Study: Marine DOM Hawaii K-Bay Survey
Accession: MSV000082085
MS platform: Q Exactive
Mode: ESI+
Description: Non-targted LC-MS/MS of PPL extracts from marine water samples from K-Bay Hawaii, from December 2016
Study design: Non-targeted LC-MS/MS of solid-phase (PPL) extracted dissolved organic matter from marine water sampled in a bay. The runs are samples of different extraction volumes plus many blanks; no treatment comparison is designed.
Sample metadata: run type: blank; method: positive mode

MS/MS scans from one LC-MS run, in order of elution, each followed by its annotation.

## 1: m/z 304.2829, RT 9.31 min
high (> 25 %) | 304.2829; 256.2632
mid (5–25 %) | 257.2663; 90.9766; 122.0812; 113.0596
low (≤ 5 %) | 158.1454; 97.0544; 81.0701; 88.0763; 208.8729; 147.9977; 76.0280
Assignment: Ion formula C17H38NO3+; adduct and structure open. (p = 0.91).
Peak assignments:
- 304.2829 = C17H38NO3+ (precursor)
- 256.2632 = C16H34NO+ (CH4O2 lost)
- 122.0812 = C4H12NO3+
- 113.0596 = C6H9O2+
- 88.0763 = C4H10NO+
- 81.0701 = C6H9+

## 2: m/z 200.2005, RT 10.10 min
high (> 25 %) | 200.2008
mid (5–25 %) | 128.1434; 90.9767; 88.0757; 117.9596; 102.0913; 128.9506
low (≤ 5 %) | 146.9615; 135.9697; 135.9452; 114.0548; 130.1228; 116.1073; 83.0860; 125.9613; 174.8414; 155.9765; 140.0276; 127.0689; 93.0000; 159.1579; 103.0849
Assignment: Likely formula C12H25NO ([M+H]+, ion C12H26NO+). (p = 0.98).
Peak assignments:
- 200.2008 = C12H26NO+ (precursor)
- 130.1228 = C7H16NO+ (C5H10 lost)
- 128.1434 = C8H18N+ (C4H8O lost)
- 116.1073 = C6H14NO+ (C6H12 lost)
- 102.0913 = C5H12NO+ (C7H14 lost)
- 88.0757 = C4H10NO+
- 83.0860 = C6H11+
Structure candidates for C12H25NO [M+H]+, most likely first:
- Dodecanamide, CCCCCCCCCCCC(N)=O 0.27
- N-octylbutanamide, CCCCCCCCNC(=O)CCC 0.06
- N-propylnonanamide, CCCCCCCCC(=O)NCCC 0.05
- N,N-Dimethyldecanamide, CCCCCCCCCC(=O)N(C)C 0.04
- none of these 0.58

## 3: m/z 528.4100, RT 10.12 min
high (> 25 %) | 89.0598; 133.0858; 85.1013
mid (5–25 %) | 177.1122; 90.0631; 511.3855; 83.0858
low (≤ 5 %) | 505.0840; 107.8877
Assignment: Likely formula C26H54O9 ([M+NH4]+, ion C26H58NO9+). Likely class: Organooxygen compounds. (p = 0.95).
Peak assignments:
- 511.3855 = C26H55O9+ (NH3 lost)
- 177.1122 = C8H17O4+
- 133.0858 = C6H13O3+
- 89.0598 = C4H9O2+
- 85.1013 = C6H13+
- 83.0858 = C6H11+
Structure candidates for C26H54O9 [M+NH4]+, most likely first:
- CCCCCCCCCCOCCOCCOCCOCCOCCOCCOCCOCCO 0.47
- CC(C)CCCCCCCOCCOCCOCCOCCOCCOCCOCCOCCO 0.08
- CCCCCC(CCC)COCCOCCOCCOCCOCCOCCOCCOCCO 0.04
- none of these 0.41

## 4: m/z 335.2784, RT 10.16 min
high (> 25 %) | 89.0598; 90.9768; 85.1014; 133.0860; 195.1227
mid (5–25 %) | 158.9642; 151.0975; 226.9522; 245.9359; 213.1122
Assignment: Likely formula C18H38O5 ([M+H]+, ion C18H39O5+). Likely class: Organooxygen compounds. (p = 0.95).
Peak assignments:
- 195.1227 = C8H19O5+
- 151.0975 = C6H15O4+
- 85.1014 = C6H13+
Structure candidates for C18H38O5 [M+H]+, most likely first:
- 2-[2-[2-(2-decoxyethoxy)ethoxy]ethoxy]ethanol, CCCCCCCCCCOCCOCCOCCOCCO 0.44
- 2-[2-[2-[2-(8-methylnonoxy)ethoxy]ethoxy]ethoxy]ethanol, CC(C)CCCCCCCOCCOCCOCCOCCO 0.04
- 2-[2-[2-[2-(3-methylnonoxy)ethoxy]ethoxy]ethoxy]ethanol, CCCCCCC(C)CCOCCOCCOCCOCCO 0.03
- none of these 0.49

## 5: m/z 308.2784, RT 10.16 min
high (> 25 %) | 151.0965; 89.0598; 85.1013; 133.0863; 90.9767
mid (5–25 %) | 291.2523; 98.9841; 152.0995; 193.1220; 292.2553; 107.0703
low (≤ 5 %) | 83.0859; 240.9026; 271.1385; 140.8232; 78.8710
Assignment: Likely formula C16H34O4 ([M+NH4]+, ion C16H38NO4+). (p = 0.96).
Peak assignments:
- 291.2523 = C16H35O4+ (NH3 lost)
- 151.0965 = C6H15O4+
- 107.0703 = C4H11O3+
- 85.1013 = C6H13+
- 83.0859 = C6H11+
Structure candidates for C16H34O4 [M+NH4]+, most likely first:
- 2-[2-(2-decoxyethoxy)ethoxy]ethanol, CCCCCCCCCCOCCOCCOCCO 0.49
- 2-[2-[2-(8-methylnonoxy)ethoxy]ethoxy]ethanol, CC(C)CCCCCCCOCCOCCOCCO 0.14
- 2-[2-[2-(3-methylnonoxy)ethoxy]ethoxy]ethanol, CCCCCCC(C)CCOCCOCCOCCO 0.06
- 2-[2-[2-(7-methylnonoxy)ethoxy]ethoxy]ethanol, CCC(C)CCCCCCOCCOCCOCCO 0.04
- none of these 0.27

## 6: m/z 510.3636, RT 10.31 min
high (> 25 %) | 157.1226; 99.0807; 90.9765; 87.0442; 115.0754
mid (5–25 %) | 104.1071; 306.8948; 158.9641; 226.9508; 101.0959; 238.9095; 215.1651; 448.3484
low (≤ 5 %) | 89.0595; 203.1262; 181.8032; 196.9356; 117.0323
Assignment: Ion formula C25H52NO9+; adduct and structure open. (p = 0.92).
Peak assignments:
- 215.1651 = C12H23O3+
- 157.1226 = C9H17O2+
- 115.0754 = C6H11O2+
- 101.0959 = C6H13O+
- 99.0807 = C6H11O+
- 89.0595 = C4H9O2+
- 87.0442 = C4H7O2+

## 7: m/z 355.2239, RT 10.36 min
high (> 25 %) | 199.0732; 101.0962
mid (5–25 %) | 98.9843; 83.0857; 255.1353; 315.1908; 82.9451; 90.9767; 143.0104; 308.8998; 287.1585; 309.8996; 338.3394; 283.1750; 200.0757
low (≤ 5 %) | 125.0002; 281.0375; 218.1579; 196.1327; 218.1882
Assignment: Likely formula C16H35O6P ([M+H]+, ion C16H36O6P+). Likely class: Organic phosphoric acids and derivatives. (p = 0.94).
Peak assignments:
- 255.1353 = C10H24O5P+
- 199.0732 = C6H16O5P+
- 143.0104 = C2H8O5P+
- 125.0002 = C2H6O4P+
- 101.0962 = C6H13O+
- 98.9843 = H4O4P+
- 83.0857 = C6H11+
Structure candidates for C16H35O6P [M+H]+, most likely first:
- CCCCOCCOP(=O)(OCCCC)OCCOCCCC (in silico) 0.22
- none of these 0.78

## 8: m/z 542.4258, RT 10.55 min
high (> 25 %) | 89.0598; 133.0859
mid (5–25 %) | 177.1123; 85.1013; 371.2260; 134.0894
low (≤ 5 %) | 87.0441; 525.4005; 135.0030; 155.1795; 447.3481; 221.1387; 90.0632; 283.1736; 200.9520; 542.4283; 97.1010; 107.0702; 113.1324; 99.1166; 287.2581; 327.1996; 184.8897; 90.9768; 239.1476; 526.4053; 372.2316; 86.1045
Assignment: Likely formula C27H56O9 ([M+NH4]+, ion C27H60NO9+). (p = 0.97).
Peak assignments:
- 542.4283 = C27H60NO9+ (precursor)
- 525.4005 = C27H57O9+ (NH3 lost)
- 371.2260 = C16H35O9+
- 177.1123 = C8H17O4+
- 133.0859 = C6H13O3+
- 89.0598 = C4H9O2+
- 87.0441 = C4H7O2+
- 85.1013 = C6H13+
Structure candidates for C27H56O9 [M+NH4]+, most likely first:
- CCCCCCCCCCCOCCOCCOCCOCCOCCOCCOCCOCCO 0.18
- CCCCCCCCCC(C)OCCOCCOCCOCCOCCOCCOCCOCCO (in silico) 0.10
- CCCCCCCCC(CC)OCCOCCOCCOCCOCCOCCOCCOCCO (in silico) 0.04
- none of these 0.68
